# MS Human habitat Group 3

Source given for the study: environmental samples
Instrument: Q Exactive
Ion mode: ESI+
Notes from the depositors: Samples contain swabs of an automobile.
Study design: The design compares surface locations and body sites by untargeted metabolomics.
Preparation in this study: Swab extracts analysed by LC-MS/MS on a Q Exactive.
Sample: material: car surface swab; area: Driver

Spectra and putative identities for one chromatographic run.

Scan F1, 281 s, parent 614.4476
89.0603;6[C4H9O2+] 97.0653;20[C6H9O+] 99.0809;6[C6H11O+]
101.0602;5[C5H9O2+] 101.0965;4[C6H13O+] 107.0858;4[C8H11+]
115.0756;100[C6H11O2+] 116.0789;7 117.0912;53[C6H13O2+]
123.0806;4[C8H11O+] 125.0963;9[C8H13O+] 133.0861;5[C6H13O3+]
173.1195;6 175.1329;21[C9H19O3+] 189.1118;6[C9H17O4+]
227.1274;8[C12H19O4+] 233.1748;8[C12H25O4+] 447.3467;5
Annotation: Likely formula C30H60O11 ([M+NH4]+, ion C30H64NO11+). Class: Organooxygen compounds. Confidence 0.92.
Candidates for C30H60O11 [M+NH4]+, with the chance of each: CC(O)COC(C)COC(C)COC(C)COC(C)COC(C)COC(C)COC(C)COC(C)COCC1CO1 (in silico) (14%); CC(CO)OCC(C)OCC(C)OCC(C)OCC(C)OCC(C)OCC(C)OCC(C)OCC(C)OCC1CO1 (in silico) (3%); none of these (83%)

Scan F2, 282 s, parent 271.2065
81.0705;22[C6H9+] 95.0860;33[C7H11+] 107.0859;20[C8H11+]
109.1015;40[C8H13+] 121.1014;18[C9H13+] 145.1012;24[C11H13+]
147.1168;22[C11H15+] 149.0961;23[C10H13O+] 159.1168;20[C12H15+]
171.1165;18[C13H15+] 173.1327;31[C13H17+ (loss of C6H10O)] 185.1325;33[C14H17+ (loss of C5H10O)]
197.1326;37[C15H17+ (loss of C4H10O)] 199.1481;29[C15H19+ (loss of C4H8O)] 211.1484;20[C16H19+ (loss of C3H8O)]
227.1310;29 253.1955;33[C19H25+ (loss of H2O)] 271.2056;100[C19H27O+ precursor]
Annotation: Ion formula C19H27O+; adduct and structure open. Confidence 1.00.

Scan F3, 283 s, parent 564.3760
83.0862;15[C6H11+] 97.1017;61[C7H13+] 107.0859;25[C8H11+]
125.0963;100[C8H13O+] 143.1069;26[C8H15O2+] 171.1018;14[C9H15O3+]
189.1121;78[C9H17O4+] 199.1326;13[C11H19O3+] 217.1434;23[C11H21O4+]
227.1275;30[C12H19O4+] 245.1380;25[C12H21O5+] 359.2430;36[C19H35O6+]
369.2271;34 387.2377;85[C20H35O7+] 388.2410;23
511.3275;18[C28H47O8+ (loss of 2 H2O + NH3)] 529.3377;28[C28H49O9+ (loss of H2O + NH3)] 564.3724;15[C28H54NO10+ precursor]
Annotation: Likely formula C28H50O10 ([M+NH4]+, ion C28H54NO10+). Confidence 0.96.

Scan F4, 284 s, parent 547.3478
79.0548;11[C6H7+] 83.0861;13[C6H11+] 97.1016;45[C7H13+]
107.0859;17[C8H11+] 125.0962;67[C8H13O+] 143.1066;15[C8H15O2+]
153.0909;9[C9H13O2+] 171.1015;8[C9H15O3+] 189.1120;55[C9H17O4+]
217.1432;12[C11H21O4+] 227.1276;19[C12H19O4+] 245.1381;14[C12H21O5+]
359.2426;15[C19H35O6+] 369.2268;19[C20H33O6+] 387.2373;37[C20H35O7+]
388.2410;10 529.3373;8[C28H49O9+ (loss of H2O)] 547.3456;100[C28H51O10+ precursor]
Annotation: Likely formula C28H50O10 ([M+H]+, ion C28H51O10+). Confidence 0.85.

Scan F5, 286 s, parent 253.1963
81.0705;24[C6H9+] 83.0862;14[C6H11+] 95.0860;30[C7H11+]
109.1015;25[C8H13+] 123.1170;11[C9H15+] 131.0854;18[C10H11+]
133.1013;21[C10H13+] 147.1169;12[C11H15+] 155.0854;61[C12H11+ (loss of C7H14)]
157.1015;23[C12H13+ (loss of C7H12)] 159.1168;27[C12H15+ (loss of C7H10)] 169.1010;13[C13H13+ (loss of C6H12)]
173.1324;42[C13H17+ (loss of C6H8)] 183.1170;15[C14H15+ (loss of C5H10)] 197.1327;39[C15H17+ (loss of C4H8)]
211.1480;71[C16H19+ (loss of C3H6)] 212.1516;17 253.1954;100[C19H25+ precursor]
Annotation: Ion formula C19H25+; adduct and structure open. Confidence 1.00.

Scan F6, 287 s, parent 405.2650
81.0705;13[C6H9+] 95.0860;13[C7H11+] 105.0703;17[C8H9+]
109.1015;21[C8H13+] 111.1171;12[C8H15+] 119.0857;13[C9H11+]
121.1014;13[C9H13+] 123.1170;27[C9H15+] 133.1012;12[C10H13+]
135.1168;12[C10H15+] 149.0961;22[C10H13O+] 149.1324;24[C11H17+]
173.1324;13[C13H17+] 177.1273;17[C12H17O+] 191.1430;17[C13H19O+]
269.2261;39[C20H29+] 287.2367;100[C20H31O+] 288.2399;28
Annotation: Ion formula C24H37O5+; adduct and structure open. Confidence 1.00.

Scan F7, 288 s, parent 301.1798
81.0705;6[C6H9+] 95.0860;11[C7H11+] 109.1015;46[C8H13+]
117.0701;5[C9H9+] 123.1170;11[C9H15+] 131.0856;54[C10H11+]
132.0890;6 133.1012;17[C10H13+] 143.0856;10[C11H11+]
147.1169;8[C11H15+] 159.1167;6[C12H15+] 173.1325;13[C13H17+]
199.1483;6[C15H19+] 211.1481;5[C16H19+ (loss of C3H6O3)] 255.1736;42[C18H23O+ (loss of CH2O2)]
255.2095;16 256.1768;11 301.1786;100[C19H25O3+ precursor]
Annotation: Ion formula C19H25O3+; adduct and structure open. Class: Prenol lipids. Confidence 1.00.

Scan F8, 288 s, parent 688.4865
81.0706;4[C6H9+] 89.0603;5[C4H9O2+] 95.0860;5[C7H11+]
103.0758;12[C5H11O2+] 107.0859;4[C8H11+] 115.0757;5[C6H11O2+]
117.0913;22[C6H13O2+] 125.0964;4[C8H13O+] 131.0704;100[C6H11O3+]
132.0738;7 175.1331;8[C9H19O3+] 189.1122;10[C9H17O4+]
227.1275;5[C12H19O4+]
Annotation: Likely formula C33H66O13 ([M+NH4]+, ion C33H70NO13+). Confidence 0.93.
Candidates for C33H66O13 [M+NH4]+, with the chance of each: CC(O)COC(C)COC(C)COC(C)COC(C)COC(C)COC(C)COC(C)COC(C)COC(C)COC(C)C(=O)O (in silico) (12%); CC(O)COC(C)COC(C)COC(C)COC(C)COC(C)COC(C)COC(C)COC(C)COC(C)COCCC(=O)O (6%); none of these (82%)

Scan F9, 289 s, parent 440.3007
105.0703;11[C8H9+] 109.1015;11[C8H13+] 111.1171;7[C8H15+]
119.0857;8[C9H11+] 123.1170;16[C9H15+] 149.0962;12[C10H13O+]
149.1325;13[C11H17+] 173.1325;14[C13H17+] 177.1274;9[C12H17O+]
191.1431;13[C13H19O+] 231.1742;7[C16H23O+] 269.2262;41
270.2296;11 287.2368;100[C20H31O+] 288.2401;28
387.2526;11[C24H35O4+ (loss of 2 H2O + NH3)] 405.2632;32[C24H37O5+ (loss of H2O + NH3)] 406.2668;11
Annotation: Likely formula C24H38O6 ([M+NH4]+, ion C24H42NO6+). Class: Prenol lipids. Confidence 0.99.

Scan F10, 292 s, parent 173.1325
131.0856;100[C10H11+ (loss of C3H6)] 132.0890;11 173.1325;98[C13H17+ precursor]
Annotation: Tentative composition C13H17+. Confidence 0.85.

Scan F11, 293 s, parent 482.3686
81.0705;10[C6H9+] 97.0652;6[C6H9O+] 99.0809;38[C6H11O+]
101.0965;10[C6H13O+] 115.0757;31[C6H11O2+] 117.0913;18[C6H13O2+]
157.1224;100[C9H17O2+] 158.1257;12 175.1329;7[C9H19O3+]
215.1642;10[C12H23O3+] 465.3420;6[C24H49O8+ (loss of NH3)]
Annotation: Likely formula C24H48O8 ([M+NH4]+, ion C24H52NO8+). Confidence 0.99.
Candidates for C24H48O8 [M+NH4]+, with the chance of each: C=CCOCC(C)OCC(C)OCC(C)OCC(C)OCC(C)OCC(C)OCC(C)O (in silico) (16%); 1,5,9,13,17,21,25,29-octaoxacyclodotriacontane, C1COCCCOCCCOCCCOCCCOCCCOCCCOCCCOC1 (5%); CCC(C)(C)C(=O)OCCCOCCCOCCCOCCCOCCCOCCCO (5%); none of these (74%)

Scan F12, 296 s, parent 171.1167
89.0714;4 128.0622;7[C10H8+•] 129.0701;20[C10H9+ (loss of C3H6)]
131.0856;32[C10H11+ (loss of C3H4)] 142.0778;6 143.0856;66[C11H11+ (loss of C2H4)]
144.0889;10 156.0934;12[C12H12+•] 171.1168;100[C13H15+ precursor]
Annotation: Ion formula C13H15+; adduct and structure open. Confidence 0.99.

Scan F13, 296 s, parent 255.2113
81.0705;18[C6H9+] 93.0703;10[C7H9+] 95.0860;25[C7H11+]
107.0858;13[C8H11+] 109.1015;17[C8H13+] 121.1013;12[C9H13+]
123.0806;8 123.1170;14[C9H15+] 131.0855;15[C10H11+]
133.1012;8[C10H13+] 135.1169;9[C10H15+] 145.1013;10[C11H13+]
147.1186;17 159.1167;14[C12H15+ (loss of C7H12)] 173.1323;29[C13H17+ (loss of C6H10)]
185.1326;12[C14H17+ (loss of C5H10)] 199.1484;13[C15H19+ (loss of C4H8)] 255.2108;100[C19H27+ precursor]
Annotation: Ion formula C19H27+; adduct and structure open. Confidence 1.00.

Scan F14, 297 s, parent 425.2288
141.0159;9[C4H6NaO4+] 171.1168;4[C13H15+] 211.1480;6[C16H19+]
407.2191;80[C24H32NaO4+ (loss of H2O)] 408.2226;27 409.2244;3
425.2295;100[C24H34NaO5+ precursor]
Annotation: Ion formula C24H34NaO5+; adduct and structure open. Another ion of the same compound would help confirm this. Confidence 0.93.

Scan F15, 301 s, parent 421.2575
81.0705;47[C6H9+] 95.0860;68[C7H11+] 107.0859;35[C8H11+]
109.1016;56[C8H13+] 119.0858;34[C9H11+] 121.1014;29[C9H13+]
123.1170;52[C9H15+] 133.1013;34[C10H13+] 135.1169;55[C10H15+]
147.0441;59[C9H7O2+] 159.1169;38[C12H15+] 161.1325;43[C12H17+]
173.1326;40[C13H17+] 213.1638;30[C16H21+] 215.1794;46[C16H23+]
267.2107;37[C20H27+] 285.2211;100[C20H29O+] 303.2317;40[C20H31O2+]
Annotation: Ion formula C24H37O6+; adduct and structure open. Confidence 0.98.

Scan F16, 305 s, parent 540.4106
81.0705;10[C6H9+] 97.0653;7[C6H9O+] 99.0809;40[C6H11O+]
101.0965;10[C6H13O+] 115.0757;31[C6H11O2+] 117.0913;16[C6H13O2+]
157.1224;100[C9H17O2+] 158.1257;11 175.1329;7[C9H19O3+]
215.1642;11[C12H23O3+]
Annotation: Likely formula C27H54O9 ([M+NH4]+, ion C27H58NO9+). Class: Organooxygen compounds. Confidence 0.97.
Candidates for C27H54O9 [M+NH4]+, with the chance of each: C=CCOCC(C)OCC(C)OCC(C)OCC(C)OCC(C)OCC(C)OCC(C)OCC(C)O (in silico) (20%); none of these (80%)

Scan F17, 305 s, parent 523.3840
81.0705;20[C6H9+] 89.0604;4[C4H9O2+] 97.0653;13[C6H9O+]
99.0809;48[C6H11O+] 100.0842;4 101.0966;12[C6H13O+]
115.0757;50[C6H11O2+] 116.0789;4 117.0913;22[C6H13O2+]
157.1224;100[C9H17O2+] 158.1257;13 175.1332;6[C9H19O3+]
215.1639;5[C12H23O3+] 447.3468;6
Annotation: Ion formula C27H55O9+; adduct and structure open. Another ion of the same compound would help confirm this. Confidence 0.96.

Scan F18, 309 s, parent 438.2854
95.0860;33[C7H11+] 109.1015;31[C8H13+] 145.1011;26[C11H13+]
147.1168;23[C11H15+] 159.1168;22[C12H15+] 161.1324;69[C12H17+]
173.1325;27[C13H17+] 187.1481;38[C14H19+] 199.1480;24[C15H19+]
211.1480;29[C16H19+] 213.1637;24[C16H21+] 225.1636;31[C17H21+]
257.2260;22[C19H29+] 267.2105;88 268.2141;22
285.2210;100[C20H29O+] 286.2244;28 303.2316;22[C20H31O2+]
Annotation: Likely formula C24H36O6 ([M+NH4]+, ion C24H40NO6+). Confidence 0.94.

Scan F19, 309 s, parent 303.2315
81.0704;13[C6H9+] 95.0860;25[C7H11+] 107.0859;13[C8H11+]
109.1015;28[C8H13+] 121.1014;12[C9H13+] 123.1170;12[C9H15+]
133.1012;14[C10H13+] 135.1169;12[C10H15+] 147.1168;14[C11H15+]
159.1168;26[C12H15+] 161.1325;16[C12H17+] 174.1395;13[C13H18+•]
187.1482;13[C14H19+] 201.1637;100[C15H21+] 202.1671;19
285.2206;21[C20H29O+ (loss of H2O)] 286.2283;30[C20H30O+•] 303.2311;71[C20H31O2+ precursor]
Annotation: Ion formula C20H31O2+; adduct and structure open. Confidence 1.00.

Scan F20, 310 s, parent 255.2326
81.0705;91[C6H9+] 83.0861;100[C6H11+] 85.1017;42[C6H13+]
93.0704;50[C7H9+] 95.0860;97[C7H11+] 97.0653;46[C6H9O+]
97.1016;94[C7H13+] 107.0859;58[C8H11+] 109.1015;69[C8H13+]
121.1014;71[C9H13+] 123.1170;47[C9H15+] 125.0963;35[C8H13O+]
135.1169;86[C10H15+] 139.1118;39[C9H15O+] 149.1324;73
163.1481;44 219.2107;86[C16H27+ (loss of 2 H2O)] 237.2212;47[C16H29O+ (loss of H2O)]
Annotation: Ion formula C16H31O2+; adduct and structure open. Class: Fatty Acyls. Confidence 1.00.

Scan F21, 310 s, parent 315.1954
147.0803;4[C10H11O+] 149.0596;16 187.1116;100[C13H15O+]
188.1149;17 199.1116;8[C14H15O+] 213.1272;5[C15H17O+]
227.1429;6[C16H19O+ (loss of C4H8O2)] 269.1896;9[C19H25O+ (loss of CH2O2)] 315.1952;62[C20H27O3+ precursor]
Annotation: [M+H]+ of 1,4a-dimethyl-9-oxo-7-propan-2-yl-3,4,10,10a-tetrahydro-2H-phenanthrene-1-carboxylic acid (C20H26O3); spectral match. c12cc(C(C)C)ccc1C1(C)CCCC(C)(C(=O)O)C1CC2=O A positional isomer or stereoisomer could give the same spectrum. Compound class: Lipids and lipid-like molecules / Prenol lipids.

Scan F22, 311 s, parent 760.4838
81.0705;16[C6H9+] 83.0861;17[C6H11+] 89.0603;21[C4H9O2+]
95.0860;18[C7H11+] 97.1017;35[C7H13+] 101.0601;38[C5H9O2+]
107.0859;20[C8H11+] 109.1015;20[C8H13+] 125.0963;57[C8H13O+]
171.1036;16[C12H13N+•] 189.1121;53[C9H17O4+] 227.1276;100[C12H19O4+]
245.1377;16[C12H21O5+] 275.2009;16[C18H27O2+] 293.2111;16[C18H29O3+]
397.2220;24[C21H33O7+] 399.2379;17[C21H35O7+] 415.2325;26[C21H35O8+]
Annotation: Likely formula C39H66O13 ([M+NH4]+, ion C39H70NO13+). Confidence 0.95.

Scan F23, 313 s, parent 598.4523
81.0705;12[C6H9+] 89.0603;8[C4H9O2+] 97.0653;7[C6H9O+]
99.0809;39[C6H11O+] 101.0965;12[C6H13O+] 115.0757;34[C6H11O2+]
117.0913;17[C6H13O2+] 133.0860;5[C6H13O3+] 157.1224;100[C9H17O2+]
158.1257;11 175.1330;7[C9H19O3+] 215.1640;11[C12H23O3+]
233.1746;4[C12H25O4+]
Annotation: Likely formula C30H60O10 ([M+NH4]+, ion C30H64NO10+). Class: Organooxygen compounds. Confidence 0.90.
Candidates for C30H60O10 [M+NH4]+, with the chance of each: C=CCOCC(C)OCC(C)OCC(C)OCC(C)OCC(C)OCC(C)OCC(C)OCC(C)OCC(C)O (in silico) (16%); C=CCOC(C)COC(C)COC(C)COC(C)COC(C)COC(C)COC(C)COC(C)COC(C)CO (in silico) (4%); 1,5,9,13,17,21,25,29,33,37-decaoxacyclotetracontane, C1COCCCOCCCOCCCOCCCOCCCOCCCOCCCOCCCOCCCOC1 (3%); none of these (77%)

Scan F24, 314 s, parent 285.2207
81.0705;12[C6H9+] 95.0860;24[C7H11+] 109.1015;13[C8H13+]
117.0701;16[C9H9+] 131.0856;13[C10H11+] 159.1168;100[C12H15+]
160.1201;16 169.1011;15[C13H13+] 171.1169;12[C13H15+]
173.1325;70[C13H17+] 174.1358;12 183.1168;11[C14H15+]
185.1325;25[C14H17+] 187.1481;11[C14H19+ (loss of C6H10O)] 211.1481;13[C16H19+ (loss of C4H10O)]
225.1637;16[C17H21+ (loss of C3H8O)] 267.2106;31[C20H27+ (loss of H2O)] 285.2212;20[C20H29O+ precursor]
Annotation: Ion formula C20H29O+; adduct and structure open. Class: Prenol lipids. Confidence 1.00.

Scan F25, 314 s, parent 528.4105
85.1018;16[C6H13+] 87.0446;7[C4H7O2+] 89.0602;100[C4H9O2+]
90.0635;5 117.0912;6[C6H13O2+] 121.0649;5[C8H9O+]
133.0860;65[C6H13O3+] 134.0893;4 177.1121;20[C8H17O4+]
371.2274;11[C16H35O9+] 511.3846;6[C26H55O9+ (loss of NH3)]
Annotation: Likely formula C26H54O9 ([M+NH4]+, ion C26H58NO9+). Class: Organooxygen compounds. Confidence 0.99.
Candidates for C26H54O9 [M+NH4]+, with the chance of each: CCCCCCCCCCOCCOCCOCCOCCOCCOCCOCCOCCO (46%); CC(C)CCCCCCCOCCOCCOCCOCCOCCOCCOCCOCCO (5%); none of these (49%)

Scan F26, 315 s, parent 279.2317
79.0548;8[C6H7+] 81.0705;97[C6H9+] 93.0704;11[C7H9+]
95.0860;100[C7H11+] 96.0893;9 107.0859;12[C8H11+]
109.1015;40[C8H13+] 121.1014;12[C9H13+] 123.1170;24[C9H15+]
135.1168;10[C10H15+] 137.1325;16[C10H17+] 161.1324;10[C12H17+]
167.0855;12 173.1325;12 195.0804;13
223.0752;22 251.0701;14 279.2316;24[C18H31O2+ precursor]
Annotation: Ion formula C18H31O2+; adduct and structure open. Class: Fatty Acyls. Confidence 1.00.

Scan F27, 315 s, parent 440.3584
85.1017;18[C6H13+] 89.0603;100[C4H9O2+] 90.0635;4
133.0860;57[C6H13O3+] 134.0894;5 177.1122;18[C8H17O4+]
283.1750;28[C12H27O7+] 284.1782;5 423.3312;14[C22H47O7+ (loss of NH3)]
Annotation: Likely formula C22H46O7 ([M+NH4]+, ion C22H50NO7+). Class: Organooxygen compounds. Confidence 0.99.
Candidates for C22H46O7 [M+NH4]+, with the chance of each: CCCCCCCCCCOCCOCCOCCOCCOCCOCCO (45%); CC(C)CCCCCCCOCCOCCOCCOCCOCCOCCO (6%); none of these (49%)

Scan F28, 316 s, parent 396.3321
81.0705;8[C6H9+] 83.0861;6[C6H11+] 85.1017;22[C6H13+]
89.0602;100[C4H9O2+] 90.0634;6 95.0860;7[C7H11+]
97.0652;10[C6H9O+] 109.1015;5[C8H13+] 121.1013;5[C9H13+]
125.0598;8[C7H9O2+] 133.0860;64[C6H13O3+] 134.0893;5
135.1168;5[C10H15+] 151.0966;5[C6H15O4+] 177.1121;13[C8H17O4+]
239.1486;39[C10H23O6+] 379.3056;22[C20H43O6+ (loss of NH3)] 380.3094;6
Annotation: Likely formula C20H42O6 ([M+NH4]+, ion C20H46NO6+). Class: Organooxygen compounds. Confidence 0.94.
Candidates for C20H42O6 [M+NH4]+, with the chance of each: 2-[2-[2-[2-(2-decoxyethoxy)ethoxy]ethoxy]ethoxy]ethanol, CCCCCCCCCCOCCOCCOCCOCCOCCO (52%); CCCCC(C)CCCCOCCOCCOCCOCCOCCO (6%); CCCCCCC(C)CCOCCOCCOCCOCCOCCO (5%); CC(C)CCCCCCCOCCOCCOCCOCCOCCO (4%); CCCCCC(C)CCCOCCOCCOCCOCCOCCO (4%); none of these (29%)

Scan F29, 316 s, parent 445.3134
81.0705;5[C6H9+] 83.0862;3[C6H11+] 89.0602;11[C4H9O2+]
93.0703;4[C7H9+] 95.0860;7[C7H11+] 101.0602;4[C5H9O2+]
107.0858;4[C8H11+] 109.1015;5[C8H13+] 117.0562;3
117.0913;4[C6H13O2+] 121.1014;3[C9H13+] 125.0963;3[C8H13O+]
133.0861;6[C6H13O3+] 133.1012;3[C10H13+] 135.1170;3[C10H15+]
159.1166;3[C12H15+] 187.1116;6[C13H15O+] 445.3127;100[C22H46NaO7+ precursor]
Annotation: Likely formula C22H46O7 ([M+Na]+, ion C22H46NaO7+). Class: Organooxygen compounds. Another ion of the same compound would help confirm this. Confidence 0.93.
